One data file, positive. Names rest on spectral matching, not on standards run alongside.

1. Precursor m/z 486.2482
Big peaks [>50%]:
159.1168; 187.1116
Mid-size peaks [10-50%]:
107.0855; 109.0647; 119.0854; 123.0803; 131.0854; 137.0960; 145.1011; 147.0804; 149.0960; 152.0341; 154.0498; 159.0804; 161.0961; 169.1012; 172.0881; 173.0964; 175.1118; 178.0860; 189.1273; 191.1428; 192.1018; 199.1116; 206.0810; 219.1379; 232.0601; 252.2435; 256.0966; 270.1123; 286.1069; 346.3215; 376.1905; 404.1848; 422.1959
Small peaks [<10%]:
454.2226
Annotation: Composition C27H36NO7+; not identified further. Estimated probability 0.99. RT = 346 s.
Fragment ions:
  m/z 454.2226 C26H32NO6+ (loss of CH4O)
  m/z 422.1959 C25H28NO5+ (loss of C2H8O2)
  m/z 404.1848 C25H26NO4+ (loss of C2H10O3)
  m/z 376.1905 C24H26NO3+
  m/z 286.1069 C16H16NO4+
  m/z 270.1123 C16H16NO3+
  m/z 256.0966 C15H14NO3+
  m/z 232.0601 C12H10NO4+
  m/z 219.1379 C14H19O2+
  m/z 206.0810 C11H12NO3+
  m/z 199.1116 C14H15O+
  m/z 192.1018 C11H14NO2+
  m/z 191.1428 C13H19O+
  m/z 189.1273 C13H17O+
  m/z 187.1116 C13H15O+
  m/z 178.0860 C10H12NO2+
  m/z 175.1118 C12H15O+
  m/z 173.0964 C12H13O+
  m/z 172.0881 C12H12O+•
  m/z 169.1012 C13H13+
  m/z 161.0961 C11H13O+
  m/z 159.1168 C12H15+
  m/z 159.0804 C11H11O+
  m/z 154.0498 C7H8NO3+
  m/z 152.0341 C7H6NO3+
  m/z 149.0960 C10H13O+
  m/z 147.0804 C10H11O+
  m/z 145.1011 C11H13+
  m/z 137.0960 C9H13O+
  m/z 131.0854 C10H11+
  m/z 123.0803 C8H11O+
  m/z 119.0854 C9H11+
  m/z 109.0647 C7H9O+
  m/z 107.0855 C8H11+

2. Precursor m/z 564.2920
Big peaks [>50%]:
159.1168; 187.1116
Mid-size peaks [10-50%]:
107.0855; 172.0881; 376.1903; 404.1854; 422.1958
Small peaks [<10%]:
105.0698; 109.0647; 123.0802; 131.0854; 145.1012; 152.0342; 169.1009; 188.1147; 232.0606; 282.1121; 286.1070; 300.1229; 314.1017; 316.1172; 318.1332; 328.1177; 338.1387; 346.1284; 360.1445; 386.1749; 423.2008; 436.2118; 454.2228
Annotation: C28H42N3O9+; most likely C28H38N2O9 as [M+NH4]+. No structure assigned. Estimated probability 0.86. RT = 348 s.
Ranked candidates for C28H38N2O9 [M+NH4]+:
  17-O-Demethylgeldanamycin, COC1C=CC=C(C)C(=O)NC2=CC(=O)C(=O)C(=C2O)CC(C)CC(OC)C(O)C(C)C=C(C)C1OC(N)=O 10%
  not listed 90%
Fragment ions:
  m/z 454.2228 C26H32NO6+
  m/z 436.2118 C26H30NO5+
  m/z 422.1958 C25H28NO5+
  m/z 404.1854 C25H26NO4+
  m/z 386.1749 C25H24NO3+
  m/z 360.1445 C19H22NO6+
  m/z 346.1284 C18H20NO6+
  m/z 328.1177 C18H18NO5+
  m/z 318.1332 C17H20NO5+
  m/z 316.1172 C17H18NO5+
  m/z 314.1017 C17H16NO5+
  m/z 300.1229 C17H18NO4+
  m/z 286.1070 C16H16NO4+
  m/z 282.1121 C17H16NO3+
  m/z 232.0606 C12H10NO4+
  m/z 187.1116 C13H15O+
  m/z 172.0881 C12H12O+•
  m/z 169.1009 C13H13+
  m/z 159.1168 C12H15+
  m/z 152.0342 C7H6NO3+
  m/z 145.1012 C11H13+
  m/z 131.0854 C10H11+
  m/z 123.0802 C8H11O+
  m/z 109.0647 C7H9O+
  m/z 107.0855 C8H11+
  m/z 105.0698 C8H9+

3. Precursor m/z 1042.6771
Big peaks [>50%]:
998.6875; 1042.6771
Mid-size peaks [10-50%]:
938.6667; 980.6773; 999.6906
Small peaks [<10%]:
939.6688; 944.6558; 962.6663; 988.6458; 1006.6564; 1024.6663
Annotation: C54H96N3O16+; most likely C54H95N3O16 as [M+H]+. No structure assigned. Estimated probability 0.93. RT = 355 s.
Fragment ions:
  m/z 1042.6771 C54H96N3O16+ precursor
  m/z 1024.6663 C54H94N3O15+ (loss of H2O)
  m/z 1006.6564 C54H92N3O14+ (loss of 2 H2O)
  m/z 998.6875 C53H96N3O14+ (loss of CO2)
  m/z 988.6458 C54H90N3O13+ (loss of 3 H2O)
  m/z 980.6773 C53H94N3O13+ (loss of CH2O3)
  m/z 962.6663 C53H92N3O12+ (loss of CH4O4)
  m/z 944.6558 C53H90N3O11+ (loss of CH6O5)
  m/z 938.6667 C51H92N3O12+

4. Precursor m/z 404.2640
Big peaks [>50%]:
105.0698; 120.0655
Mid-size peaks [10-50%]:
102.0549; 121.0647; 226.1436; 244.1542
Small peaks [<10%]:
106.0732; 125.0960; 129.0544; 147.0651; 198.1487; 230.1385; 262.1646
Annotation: C20H38NO7+; most likely C20H37NO7 as [M+H]+. No structure assigned. Estimated probability 0.99. RT = 357 s.
Fragment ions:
  m/z 262.1646 C12H24NO5+
  m/z 244.1542 C12H22NO4+
  m/z 230.1385 C11H20NO4+
  m/z 226.1436 C12H20NO3+
  m/z 198.1487 C11H20NO2+
  m/z 147.0651 C6H11O4+
  m/z 129.0544 C6H9O3+
  m/z 125.0960 C8H13O+
  m/z 121.0647 C8H9O+
  m/z 120.0655 C4H10NO3+
  m/z 105.0698 C8H9+
  m/z 102.0549 C4H8NO2+

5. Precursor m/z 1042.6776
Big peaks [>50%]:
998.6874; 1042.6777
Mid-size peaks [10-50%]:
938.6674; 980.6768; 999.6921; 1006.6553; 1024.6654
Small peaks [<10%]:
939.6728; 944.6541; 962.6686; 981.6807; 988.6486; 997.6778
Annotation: C54H96N3O16+; most likely C54H95N3O16 as [M+H]+. No structure assigned. Estimated probability 0.92. RT = 360 s.
Fragment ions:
  m/z 1042.6777 C54H96N3O16+ precursor
  m/z 1024.6654 C54H94N3O15+ (loss of H2O)
  m/z 1006.6553 C54H92N3O14+ (loss of 2 H2O)
  m/z 998.6874 C53H96N3O14+ (loss of CO2)
  m/z 988.6486 C54H90N3O13+ (loss of 3 H2O)
  m/z 980.6768 C53H94N3O13+ (loss of CH2O3)
  m/z 962.6686 C53H92N3O12+ (loss of CH4O4)
  m/z 938.6674 C51H92N3O12+

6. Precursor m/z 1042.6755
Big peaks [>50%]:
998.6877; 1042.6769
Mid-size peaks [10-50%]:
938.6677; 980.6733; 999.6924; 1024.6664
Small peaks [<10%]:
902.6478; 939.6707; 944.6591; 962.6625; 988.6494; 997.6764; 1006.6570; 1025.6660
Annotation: C54H96N3O16+; most likely C54H95N3O16 as [M+H]+. No structure assigned. Estimated probability 0.92. RT = 361 s.
Fragment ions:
  m/z 1042.6769 C54H96N3O16+ precursor
  m/z 1024.6664 C54H94N3O15+ (loss of H2O)
  m/z 1006.6570 C54H92N3O14+ (loss of 2 H2O)
  m/z 998.6877 C53H96N3O14+ (loss of CO2)
  m/z 988.6494 C54H90N3O13+ (loss of 3 H2O)
  m/z 944.6591 C53H90N3O11+ (loss of CH6O5)
  m/z 938.6677 C51H92N3O12+
  m/z 902.6478 C51H88N3O10+

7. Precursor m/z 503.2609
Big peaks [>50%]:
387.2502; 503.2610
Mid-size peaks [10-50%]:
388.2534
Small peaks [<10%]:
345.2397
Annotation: C26H40NaO8+; most likely C26H40O8 as [M+Na]+. No structure assigned. Estimated probability 0.95. RT = 364 s.
Fragment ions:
  m/z 503.2610 C26H40NaO8+ precursor
  m/z 387.2502 C22H36NaO4+
  m/z 345.2397 C20H34NaO3+

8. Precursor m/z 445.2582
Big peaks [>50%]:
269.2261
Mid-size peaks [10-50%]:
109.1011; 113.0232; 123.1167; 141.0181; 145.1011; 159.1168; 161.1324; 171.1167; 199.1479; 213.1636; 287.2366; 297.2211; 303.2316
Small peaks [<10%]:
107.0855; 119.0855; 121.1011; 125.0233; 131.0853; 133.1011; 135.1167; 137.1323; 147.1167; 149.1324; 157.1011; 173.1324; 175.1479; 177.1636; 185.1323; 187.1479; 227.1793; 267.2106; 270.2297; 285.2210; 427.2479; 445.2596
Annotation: Composition C26H37O6+; not identified further. Estimated probability 0.94. RT = 369 s.
Fragment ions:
  m/z 445.2596 C26H37O6+ precursor
  m/z 427.2479 C26H35O5+ (loss of H2O)
  m/z 303.2316 C20H31O2+
  m/z 297.2211 C21H29O+
  m/z 287.2366 C20H31O+
  m/z 285.2210 C20H29O+
  m/z 269.2261 C20H29+
  m/z 267.2106 C20H27+
  m/z 227.1793 C17H23+
  m/z 213.1636 C16H21+
  m/z 199.1479 C15H19+
  m/z 187.1479 C14H19+
  m/z 185.1323 C14H17+
  m/z 177.1636 C13H21+
  m/z 175.1479 C13H19+
  m/z 173.1324 C13H17+
  m/z 171.1167 C13H15+
  m/z 161.1324 C12H17+
  m/z 159.1168 C12H15+
  m/z 157.1011 C12H13+
  m/z 149.1324 C11H17+
  m/z 147.1167 C11H15+
  m/z 145.1011 C11H13+
  m/z 141.0181 C6H5O4+
  m/z 137.1323 C10H17+
  m/z 135.1167 C10H15+
  m/z 133.1011 C10H13+
  m/z 131.0853 C10H11+
  m/z 125.0233 C6H5O3+
  m/z 123.1167 C9H15+
  m/z 121.1011 C9H13+
  m/z 119.0855 C9H11+
  m/z 113.0232 C5H5O3+
  m/z 109.1011 C8H13+
  m/z 107.0855 C8H11+

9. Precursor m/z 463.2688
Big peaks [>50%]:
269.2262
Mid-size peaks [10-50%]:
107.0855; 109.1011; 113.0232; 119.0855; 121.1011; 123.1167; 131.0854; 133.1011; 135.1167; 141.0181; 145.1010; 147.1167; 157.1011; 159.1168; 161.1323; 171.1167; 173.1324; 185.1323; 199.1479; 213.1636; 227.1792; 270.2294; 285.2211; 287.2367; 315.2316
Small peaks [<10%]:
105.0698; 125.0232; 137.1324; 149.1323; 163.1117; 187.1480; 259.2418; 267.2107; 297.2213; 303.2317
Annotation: Composition C26H39O7+; not identified further. This ion alone may not settle the call. Estimated probability 0.92. RT = 370 s.
Fragment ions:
  m/z 315.2316 C21H31O2+
  m/z 303.2317 C20H31O2+
  m/z 297.2213 C21H29O+
  m/z 287.2367 C20H31O+
  m/z 285.2211 C20H29O+
  m/z 269.2262 C20H29+
  m/z 267.2107 C20H27+
  m/z 259.2418 C19H31+
  m/z 227.1792 C17H23+
  m/z 213.1636 C16H21+
  m/z 199.1479 C15H19+
  m/z 187.1480 C14H19+
  m/z 185.1323 C14H17+
  m/z 173.1324 C13H17+
  m/z 171.1167 C13H15+
  m/z 163.1117 C11H15O+
  m/z 161.1323 C12H17+
  m/z 159.1168 C12H15+
  m/z 157.1011 C12H13+
  m/z 149.1323 C11H17+
  m/z 147.1167 C11H15+
  m/z 145.1010 C11H13+
  m/z 141.0181 C6H5O4+
  m/z 137.1324 C10H17+
  m/z 135.1167 C10H15+
  m/z 133.1011 C10H13+
  m/z 131.0854 C10H11+
  m/z 125.0232 C6H5O3+
  m/z 123.1167 C9H15+
  m/z 121.1011 C9H13+
  m/z 119.0855 C9H11+
  m/z 113.0232 C5H5O3+
  m/z 109.1011 C8H13+
  m/z 107.0855 C8H11+
  m/z 105.0698 C8H9+

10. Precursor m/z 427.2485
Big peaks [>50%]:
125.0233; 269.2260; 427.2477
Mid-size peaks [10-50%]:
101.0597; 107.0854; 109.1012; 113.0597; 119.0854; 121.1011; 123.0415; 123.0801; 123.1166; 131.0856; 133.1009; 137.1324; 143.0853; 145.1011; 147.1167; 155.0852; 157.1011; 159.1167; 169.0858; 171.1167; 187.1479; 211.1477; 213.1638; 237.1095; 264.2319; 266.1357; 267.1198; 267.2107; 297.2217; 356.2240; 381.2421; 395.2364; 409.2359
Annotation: Composition C26H35O5+; not identified further. Estimated probability 1.00. RT = 370 s.
Fragment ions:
  m/z 427.2477 C26H35O5+ precursor
  m/z 409.2359 C26H33O4+ (loss of H2O)
  m/z 381.2421 C25H33O3+ (loss of CH2O2)
  m/z 297.2217 C21H29O+
  m/z 269.2260 C20H29+
  m/z 267.2107 C20H27+
  m/z 213.1638 C16H21+
  m/z 211.1477 C16H19+
  m/z 187.1479 C14H19+
  m/z 171.1167 C13H15+
  m/z 169.0858 C9H13O3+
  m/z 159.1167 C12H15+
  m/z 157.1011 C12H13+
  m/z 155.0852 C12H11+
  m/z 147.1167 C11H15+
  m/z 145.1011 C11H13+
  m/z 143.0853 C11H11+
  m/z 137.1324 C10H17+
  m/z 133.1009 C10H13+
  m/z 131.0856 C10H11+
  m/z 125.0233 C6H5O3+
  m/z 123.1166 C9H15+
  m/z 123.0801 C8H11O+
  m/z 121.1011 C9H13+
  m/z 119.0854 C9H11+
  m/z 113.0597 C6H9O2+
  m/z 109.1012 C8H13+
  m/z 107.0854 C8H11+
  m/z 101.0597 C5H9O2+

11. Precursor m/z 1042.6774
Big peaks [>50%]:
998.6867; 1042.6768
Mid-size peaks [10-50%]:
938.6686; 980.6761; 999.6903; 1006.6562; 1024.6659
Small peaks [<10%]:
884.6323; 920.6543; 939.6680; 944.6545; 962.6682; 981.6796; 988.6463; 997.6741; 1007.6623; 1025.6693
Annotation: C54H96N3O16+; most likely C54H95N3O16 as [M+H]+. No structure assigned. Estimated probability 0.93. RT = 370 s.
Fragment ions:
  m/z 1042.6768 C54H96N3O16+ precursor
  m/z 1024.6659 C54H94N3O15+ (loss of H2O)
  m/z 1006.6562 C54H92N3O14+ (loss of 2 H2O)
  m/z 998.6867 C53H96N3O14+ (loss of CO2)
  m/z 988.6463 C54H90N3O13+ (loss of 3 H2O)
  m/z 980.6761 C53H94N3O13+ (loss of CH2O3)
  m/z 962.6682 C53H92N3O12+ (loss of CH4O4)
  m/z 944.6545 C53H90N3O11+ (loss of CH6O5)
  m/z 938.6686 C51H92N3O12+
  m/z 920.6543 C51H90N3O11+

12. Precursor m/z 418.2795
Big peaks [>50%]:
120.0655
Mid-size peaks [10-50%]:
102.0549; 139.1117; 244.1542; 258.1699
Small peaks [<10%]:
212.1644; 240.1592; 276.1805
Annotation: C21H40NO7+; most likely C21H39NO7 as [M+H]+. No structure assigned. Estimated probability 0.98. RT = 375 s.
Fragment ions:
  m/z 276.1805 C13H26NO5+
  m/z 258.1699 C13H24NO4+
  m/z 244.1542 C12H22NO4+
  m/z 240.1592 C13H22NO3+
  m/z 212.1644 C12H22NO2+
  m/z 139.1117 C9H15O+
  m/z 120.0655 C4H10NO3+
  m/z 102.0549 C4H8NO2+

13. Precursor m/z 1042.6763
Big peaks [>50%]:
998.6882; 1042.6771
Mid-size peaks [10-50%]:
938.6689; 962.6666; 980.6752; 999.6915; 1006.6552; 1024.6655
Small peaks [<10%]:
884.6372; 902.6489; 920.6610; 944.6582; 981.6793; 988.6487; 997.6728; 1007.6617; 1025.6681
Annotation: C54H96N3O16+; most likely C54H95N3O16 as [M+H]+. No structure assigned. Likely class: Macrolides and analogues. Estimated probability 0.93. RT = 376 s.
Fragment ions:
  m/z 1042.6771 C54H96N3O16+ precursor
  m/z 1024.6655 C54H94N3O15+ (loss of H2O)
  m/z 1006.6552 C54H92N3O14+ (loss of 2 H2O)
  m/z 998.6882 C53H96N3O14+ (loss of CO2)
  m/z 988.6487 C54H90N3O13+ (loss of 3 H2O)
  m/z 962.6666 C53H92N3O12+ (loss of CH4O4)
  m/z 944.6582 C53H90N3O11+ (loss of CH6O5)
  m/z 938.6689 C51H92N3O12+
  m/z 884.6372 C51H86N3O9+

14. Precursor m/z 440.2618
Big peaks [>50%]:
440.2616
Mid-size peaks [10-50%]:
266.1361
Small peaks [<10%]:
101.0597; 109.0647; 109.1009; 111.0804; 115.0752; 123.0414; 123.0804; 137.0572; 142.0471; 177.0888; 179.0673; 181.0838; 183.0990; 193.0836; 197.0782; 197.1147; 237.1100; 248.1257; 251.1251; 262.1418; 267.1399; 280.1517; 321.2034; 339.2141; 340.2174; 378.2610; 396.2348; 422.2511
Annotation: C21H39NNaO7+; most likely C21H39NO7 as [M+Na]+. No structure assigned. Estimated probability 0.98. RT = 377 s.
Fragment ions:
  m/z 440.2616 C21H39NNaO7+ precursor
  m/z 422.2511 C21H37NNaO6+ (loss of H2O)
  m/z 396.2348 C19H35NNaO6+ (loss of C2H4O)
  m/z 378.2610 C20H37NNaO4+ (loss of CH2O3)
  m/z 339.2141 C17H32NaO5+
  m/z 321.2034 C17H30NaO4+
  m/z 280.1517 C13H23NNaO4+
  m/z 266.1361 C12H21NNaO4+
  m/z 262.1418 C13H21NNaO3+
  m/z 251.1251 C12H20NaO4+
  m/z 248.1257 C12H19NNaO3+
  m/z 237.1100 C11H18NaO4+
  m/z 197.1147 C9H18NaO3+
  m/z 197.0782 C8H14NaO4+
  m/z 193.0836 C9H14NaO3+
  m/z 183.0990 C8H16NaO3+
  m/z 181.0838 C8H14NaO3+
  m/z 179.0673 C8H12NaO3+
  m/z 177.0888 C9H14NaO2+
  m/z 142.0471 C4H9NNaO3+
  m/z 137.0572 C6H10NaO2+
  m/z 123.0804 C8H11O+
  m/z 123.0414 C5H8NaO2+
  m/z 115.0752 C6H11O2+
  m/z 111.0804 C7H11O+
  m/z 109.1009 C8H13+
  m/z 109.0647 C7H9O+
  m/z 101.0597 C5H9O2+

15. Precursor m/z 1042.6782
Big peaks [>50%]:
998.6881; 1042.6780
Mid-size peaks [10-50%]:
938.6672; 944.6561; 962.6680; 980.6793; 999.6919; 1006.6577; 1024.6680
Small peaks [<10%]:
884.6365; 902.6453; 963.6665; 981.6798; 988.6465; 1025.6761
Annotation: C54H96N3O16+; most likely C54H95N3O16 as [M+H]+. No structure assigned. Estimated probability 0.93. RT = 381 s.
Fragment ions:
  m/z 1042.6780 C54H96N3O16+ precursor
  m/z 1024.6680 C54H94N3O15+ (loss of H2O)
  m/z 1006.6577 C54H92N3O14+ (loss of 2 H2O)
  m/z 998.6881 C53H96N3O14+ (loss of CO2)
  m/z 988.6465 C54H90N3O13+ (loss of 3 H2O)
  m/z 980.6793 C53H94N3O13+ (loss of CH2O3)
  m/z 962.6680 C53H92N3O12+ (loss of CH4O4)
  m/z 944.6561 C53H90N3O11+ (loss of CH6O5)
  m/z 938.6672 C51H92N3O12+
  m/z 902.6453 C51H88N3O10+
  m/z 884.6365 C51H86N3O9+

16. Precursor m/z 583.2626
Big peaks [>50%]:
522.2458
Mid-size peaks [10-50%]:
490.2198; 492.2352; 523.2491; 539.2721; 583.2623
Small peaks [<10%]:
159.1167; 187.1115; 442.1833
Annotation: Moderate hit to Geldanamycin, COc1c(O)cc2c(O)c1C=C(C)CC(OC)C(O)C(C)C=C(C)C(OC(N)=O)C(OC)C=CC=C(C)C(=O)N2; C29H40N2O9 as [M+Na]+. The formula is firmer than the structure. RT = 385 s.
Fragment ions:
  m/z 583.2623 C29H40N2NaO9+ precursor
  m/z 539.2721 C28H40N2NaO7+ (loss of CO2)
  m/z 522.2458 C28H37NNaO7+ (loss of CH3NO2)
  m/z 492.2352 C27H35NNaO6+ (loss of C2H5NO3)
  m/z 490.2198 C27H33NNaO6+ (loss of C2H7NO3)
  m/z 442.1833 C22H29NNaO7+
  m/z 187.1115 C13H15O+
  m/z 159.1167 C12H15+

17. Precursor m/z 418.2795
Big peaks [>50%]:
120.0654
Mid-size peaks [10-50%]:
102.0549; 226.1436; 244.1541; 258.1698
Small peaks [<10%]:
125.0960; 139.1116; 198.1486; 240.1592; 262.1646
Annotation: C21H40NO7+; most likely C21H39NO7 as [M+H]+. No structure assigned. Estimated probability 0.98. RT = 386 s.
Fragment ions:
  m/z 262.1646 C12H24NO5+
  m/z 258.1698 C13H24NO4+
  m/z 244.1541 C12H22NO4+
  m/z 240.1592 C13H22NO3+
  m/z 226.1436 C12H20NO3+
  m/z 198.1486 C11H20NO2+
  m/z 139.1116 C9H15O+
  m/z 125.0960 C8H13O+
  m/z 120.0654 C4H10NO3+
  m/z 102.0549 C4H8NO2+

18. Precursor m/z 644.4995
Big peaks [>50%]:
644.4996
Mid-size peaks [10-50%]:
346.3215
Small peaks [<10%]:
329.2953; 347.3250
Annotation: Unassigned. RT = 386 s

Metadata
Sample origin: Streptomyces sp.
Instrument: Q Exactive
Preparation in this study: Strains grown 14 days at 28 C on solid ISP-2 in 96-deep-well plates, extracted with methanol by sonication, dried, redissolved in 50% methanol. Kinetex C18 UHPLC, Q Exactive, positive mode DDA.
Run details: material: culture extract; time: 14 days; extract: methanol; method: C18 reversed phase, positive mode DDA, Q Exactive; medium: ISP-2 agar
Project: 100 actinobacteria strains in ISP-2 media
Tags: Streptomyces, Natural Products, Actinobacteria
